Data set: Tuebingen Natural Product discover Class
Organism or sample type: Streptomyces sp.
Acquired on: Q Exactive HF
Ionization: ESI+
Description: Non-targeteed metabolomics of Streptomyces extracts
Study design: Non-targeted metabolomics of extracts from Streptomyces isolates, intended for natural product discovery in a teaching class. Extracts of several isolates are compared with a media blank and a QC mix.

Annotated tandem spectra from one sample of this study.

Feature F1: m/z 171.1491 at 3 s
(55.055 : 122) <C4H7+>
(72.045 : 825) <C3H6NO+>
(83.086 : 233) <C6H11+>
(89.071 : 1000) <C3H9N2O+>
(171.149 : 894) <C9H19N2O+ (precursor)>
Annotation: Likely formula C9H18N2O ([M+H]+, ion C9H19N2O+). Estimated probability 0.90.
Possible structures for C9H18N2O [M+H]+ (probability): 3-Cyclohexyl-1,1-dimethylurea, CN(C)C(=O)NC1CCCCC1: 0.28; none of these: 0.72

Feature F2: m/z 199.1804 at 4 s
(72.045 : 83) <C3H6NO+>
(74.097 : 1000) <C4H12N+>
(83.086 : 56) <C6H11+>
(100.076 : 271) <C5H10NO+>
(199.180 : 272) <C11H23N2O+ (precursor)>
Annotation: Likely formula C11H22N2O ([M+H]+, ion C11H23N2O+). Likely class: Organic carbonic acids and derivatives. Estimated probability 0.96.
Possible structures for C11H22N2O [M+H]+ (probability): 3-cyclohexyl-1,1-diethylurea, CCN(CC)C(=O)NC1CCCCC1: 0.20; none of these: 0.80

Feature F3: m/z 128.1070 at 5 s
(55.055 : 144) <C4H7+>
(57.070 : 99) <C4H9+>
(58.029 : 250) <C2H4NO+>
(60.045 : 69) <C2H6NO+>
(69.070 : 61) <C5H9+>
(72.045 : 33) <C3H6NO+>
(72.081 : 635) <C4H10N+>
(83.086 : 169) <C6H11+>
(128.107 : 1000) <C7H14NO+ (precursor)>
Annotation: Composition C7H14NO+; not identified further. Estimated probability 0.97.

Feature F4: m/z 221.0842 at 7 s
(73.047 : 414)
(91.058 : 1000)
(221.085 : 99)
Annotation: No annotation.

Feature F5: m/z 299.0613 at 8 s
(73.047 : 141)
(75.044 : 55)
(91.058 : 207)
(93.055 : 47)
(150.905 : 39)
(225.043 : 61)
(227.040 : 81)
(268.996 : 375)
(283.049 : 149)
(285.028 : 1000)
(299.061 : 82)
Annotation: Unknown.

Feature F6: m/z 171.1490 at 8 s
(55.055 : 127) <C4H7+>
(72.045 : 937) <C3H6NO+>
(83.086 : 243) <C6H11+>
(89.071 : 1000) <C3H9N2O+>
(171.149 : 934) <C9H19N2O+ (precursor)>
Annotation: Likely formula C9H18N2O ([M+H]+, ion C9H19N2O+). Estimated probability 0.90.
Possible structures for C9H18N2O [M+H]+ (probability): 3-Cyclohexyl-1,1-dimethylurea, CN(C)C(=O)NC1CCCCC1: 0.28; none of these: 0.72

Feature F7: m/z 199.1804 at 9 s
(72.045 : 79) <C3H6NO+>
(74.097 : 1000) <C4H12N+>
(83.086 : 63) <C6H11+>
(100.076 : 311) <C5H10NO+>
(199.180 : 230) <C11H23N2O+ (precursor)>
Annotation: Likely formula C11H22N2O ([M+H]+, ion C11H23N2O+). Likely class: Organic carbonic acids and derivatives. Estimated probability 0.96.
Possible structures for C11H22N2O [M+H]+ (probability): 3-cyclohexyl-1,1-diethylurea, CCN(CC)C(=O)NC1CCCCC1: 0.20; none of these: 0.80

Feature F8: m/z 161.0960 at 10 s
(54.035 : 35)
(68.050 : 68)
(75.872 : 30)
(88.022 : 105)
(91.054 : 90) <C7H7+>
(93.037 : 50)
(93.045 : 94)
(105.070 : 114) <C8H9+>
(119.086 : 148) <C9H11+>
(120.056 : 115)
(121.064 : 60)
(133.065 : 1000) <C9H9O+>
(133.101 : 90) <C10H13+>
(161.096 : 834) <C11H13O+ (precursor)>
Annotation: Composition C11H13O+; not identified further. Estimated probability 1.00.
Possible structures for C11H14O2 [M+H-H2O]+ (probability): 3-(4-ethylphenyl)propanoic Acid, CCc1ccc(CCC(=O)O)cc1: 0.12; Ethyl 3-phenylpropionate, CCOC(=O)CCc1ccccc1: 0.06; none of these: 0.82

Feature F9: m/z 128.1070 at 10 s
(55.055 : 131) <C4H7+>
(57.071 : 86) <C4H9+>
(58.029 : 222) <C2H4NO+>
(58.066 : 50) <C3H8N+>
(60.045 : 75) <C2H6NO+>
(69.071 : 124) <C5H9+>
(72.081 : 639) <C4H10N+>
(83.086 : 136) <C6H11+>
(91.058 : 34)
(99.063 : 36)
(111.105 : 44)
(128.107 : 1000) <C7H14NO+ (precursor)>
Annotation: Composition C7H14NO+; not identified further. Estimated probability 0.97.

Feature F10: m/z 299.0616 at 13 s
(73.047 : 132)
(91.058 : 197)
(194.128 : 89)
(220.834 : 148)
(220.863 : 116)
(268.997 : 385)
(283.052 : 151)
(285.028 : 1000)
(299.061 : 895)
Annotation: Unknown.

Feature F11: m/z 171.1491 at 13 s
(55.055 : 90) <C4H7+>
(72.045 : 879) <C3H6NO+>
(83.086 : 247) <C6H11+>
(89.071 : 1000) <C3H9N2O+>
(147.969 : 33)
(148.977 : 31)
(171.149 : 954) <C9H19N2O+ (precursor)>
Annotation: Likely formula C9H18N2O ([M+H]+, ion C9H19N2O+). Estimated probability 0.90.
Possible structures for C9H18N2O [M+H]+ (probability): 3-Cyclohexyl-1,1-dimethylurea, CN(C)C(=O)NC1CCCCC1: 0.28; none of these: 0.72

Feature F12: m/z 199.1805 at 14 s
(72.045 : 62) <C3H6NO+>
(74.097 : 1000) <C4H12N+>
(79.034 : 31)
(83.086 : 107) <C6H11+>
(100.076 : 282) <C5H10NO+>
(199.180 : 278) <C11H23N2O+ (precursor)>
Annotation: Likely formula C11H22N2O ([M+H]+, ion C11H23N2O+). Estimated probability 0.96.
Possible structures for C11H22N2O [M+H]+ (probability): 3-cyclohexyl-1,1-diethylurea, CCN(CC)C(=O)NC1CCCCC1: 0.20; none of these: 0.80

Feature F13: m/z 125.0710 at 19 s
(66.034 : 37) <C4H4N+>
(80.050 : 23) <C5H6N+>
(82.053 : 11)
(95.061 : 100) <C5H7N2+>
(96.068 : 309)
(97.076 : 10)
(125.071 : 1000) <C6H9N2O+ (precursor)>
Annotation: Composition C6H9N2O+; not identified further. Estimated probability 1.00.

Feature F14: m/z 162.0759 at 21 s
(56.050 : 183) <C3H6N+>
(68.050 : 278) <C4H6N+>
(70.066 : 199) <C4H8N+>
(72.045 : 1000) <C3H6NO+>
(73.053 : 297)
(74.061 : 219) <C3H8NO+>
(84.045 : 221) <C4H6NO+>
(86.060 : 447) <C4H8NO+>
(96.045 : 283) <C5H6NO+>
(98.060 : 428) <C5H8NO+>
(102.055 : 179) <C4H8NO2+>
(114.055 : 460) <C5H8NO2+>
(116.071 : 345) <C5H10NO2+>
(126.055 : 316) <C6H8NO2+>
(132.066 : 139) <C5H10NO3+>
(134.081 : 369) <C5H12NO3+>
(144.065 : 184) <C6H10NO3+>
(162.076 : 890) <C6H12NO4+ (precursor)>
Annotation: Composition C6H12NO4+; not identified further. Estimated probability 1.00.

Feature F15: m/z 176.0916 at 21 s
(70.066 : 178) <C4H8N+>
(72.045 : 383) <C3H6NO+>
(82.029 : 313) <C4H4NO+>
(84.045 : 227) <C4H6NO+>
(86.060 : 579) <C4H8NO+>
(87.044 : 148) <C4H7O2+>
(98.060 : 435) <C5H8NO+>
(100.040 : 453) <C4H6NO2+>
(100.076 : 177) <C5H10NO+>
(110.060 : 281) <C6H8NO+>
(112.076 : 164) <C6H10NO+>
(116.071 : 195) <C5H10NO2+>
(128.071 : 377) <C6H10NO2+>
(130.050 : 1000) <C5H8NO3+>
(140.070 : 323) <C7H10NO2+>
(146.081 : 241) <C6H12NO3+>
(158.081 : 198) <C7H12NO3+>
(176.092 : 907) <C7H14NO4+ (precursor)>
Annotation: Composition C7H14NO4+; not identified further. Estimated probability 1.00.

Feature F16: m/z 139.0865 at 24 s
(53.039 : 21) <C4H5+>
(80.050 : 90) <C5H6N+>
(81.045 : 12) <C4H5N2+>
(93.045 : 9)
(93.070 : 9)
(94.065 : 11) <C6H8N+>
(95.061 : 9)
(96.068 : 8)
(97.065 : 10) <C6H9O+>
(108.068 : 10)
(109.076 : 91) <C6H9N2+>
(110.047 : 11)
(110.084 : 111)
(111.055 : 27) <C5H7N2O+>
(121.040 : 11)
(121.076 : 236) <C7H9N2+>
(125.071 : 30) <C6H9N2O+>
(139.086 : 1000) <C7H11N2O+ (precursor)>
Annotation: Composition C7H11N2O+; not identified further. Estimated probability 1.00.

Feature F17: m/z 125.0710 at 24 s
(66.034 : 42) <C4H4N+>
(80.050 : 24) <C5H6N+>
(82.053 : 11)
(95.061 : 103) <C5H7N2+>
(96.069 : 306)
(97.076 : 10)
(125.071 : 1000) <C6H9N2O+ (precursor)>
Annotation: Composition C6H9N2O+; not identified further. Estimated probability 1.00.

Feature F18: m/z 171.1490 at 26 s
(55.055 : 107) <C4H7+>
(69.070 : 34)
(72.045 : 806) <C3H6NO+>
(72.081 : 38)
(83.086 : 221) <C6H11+>
(86.097 : 30)
(89.071 : 1000) <C3H9N2O+>
(108.068 : 104)
(122.060 : 64)
(140.070 : 71)
(171.149 : 842) <C9H19N2O+ (precursor)>
Annotation: Likely formula C9H18N2O ([M+H]+, ion C9H19N2O+). Estimated probability 0.93.
Possible structures for C9H18N2O [M+H]+ (probability): 3-Cyclohexyl-1,1-dimethylurea, CN(C)C(=O)NC1CCCCC1: 0.37; none of these: 0.63

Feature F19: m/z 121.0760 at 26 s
(53.003 : 45)
(53.039 : 330) <C4H5+>
(66.034 : 33)
(67.055 : 34)
(79.054 : 68) <C6H7+>
(80.050 : 1000) <C5H6N+>
(81.045 : 67) <C4H5N2+>
(91.055 : 115)
(93.070 : 229)
(94.065 : 40) <C6H8N+>
(95.049 : 48)
(103.054 : 126)
(105.070 : 53)
(111.056 : 76)
(121.076 : 410) <C7H9N2+ (precursor)>
Annotation: Composition C7H9N2+; not identified further. Estimated probability 0.99.

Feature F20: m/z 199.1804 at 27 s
(72.045 : 65) <C3H6NO+>
(74.097 : 1000) <C4H12N+>
(83.086 : 62) <C6H11+>
(100.076 : 274) <C5H10NO+>
(133.076 : 35)
(134.084 : 38)
(135.091 : 31)
(167.082 : 38)
(199.181 : 235) <C11H23N2O+ (precursor)>
Annotation: Likely formula C11H22N2O ([M+H]+, ion C11H23N2O+). Likely class: Organic carbonic acids and derivatives. Estimated probability 0.94.
Possible structures for C11H22N2O [M+H]+ (probability): 3-cyclohexyl-1,1-diethylurea, CCN(CC)C(=O)NC1CCCCC1: 0.20; none of these: 0.80
